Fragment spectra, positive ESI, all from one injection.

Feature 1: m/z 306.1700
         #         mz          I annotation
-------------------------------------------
         1   130.0865         19 C6H12NO2+
         2   206.1171         10 C12H16NO2+
         3   246.1484         12
         4   260.1276         13
         5   260.1638         10
         6   288.1251         21
         7   288.1602         28 C17H22NO3+
         8   289.1184         10
         9   289.1551         11
        10   306.1706       1000 C17H24NO4+ (precursor)
Annotation: The ion is C17H24NO4+. (p = 0.98). Elutes at 0.6 min.

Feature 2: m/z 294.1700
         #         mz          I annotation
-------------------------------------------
         1   220.1333         11 C13H18NO2+
         2   230.1547          9 C15H20NO+
         3   234.1494         13 C14H20NO2+
         4   248.1640         17
         5   262.1275         11
         6   276.0879          9
         7   276.1256         17
         8   276.1602         25 C16H22NO3+
         9   277.1188         15
        10   294.1703       1000 C16H24NO4+ (precursor)
Annotation: The ion is C16H24NO4+. (p = 0.91). Elutes at 0.7 min.

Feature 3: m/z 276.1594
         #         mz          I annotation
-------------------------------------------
         1   202.1223         12 C13H16NO+
         2   216.1022         10 C13H14NO2+
         3   216.1382          9 C14H18NO+
         4   230.1170         17
         5   230.1521         13
         6   232.1318         11
         7   244.1182          8
         8   258.1116         14
         9   258.1499         31 C16H20NO2+
        10   276.1600       1000 C16H22NO3+ (precursor)
Annotation: The ion is C16H22NO3+. (p = 1.00). Elutes at 0.7 min.
Structure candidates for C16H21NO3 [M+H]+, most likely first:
- Annotine, CC12CC34C5CCCN3CC=CC4(O)C1CC5OC2=O (0.11)
- O=C1CC2=C(CCCN3CCC4=CCC(O)CC423)CO1 (0.04)
- Annotinine, CC1CC23C4CCCN2CC2OC2C13C1CC4OC1=O (0.03)
- not listed (0.82)

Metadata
Source given for the study: environmental samples
Mass spectrometer: Q Exactive
Preparation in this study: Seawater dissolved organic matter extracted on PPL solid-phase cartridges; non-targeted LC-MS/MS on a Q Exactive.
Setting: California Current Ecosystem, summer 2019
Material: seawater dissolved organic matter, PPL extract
Extract: PPL solid-phase extraction
Study: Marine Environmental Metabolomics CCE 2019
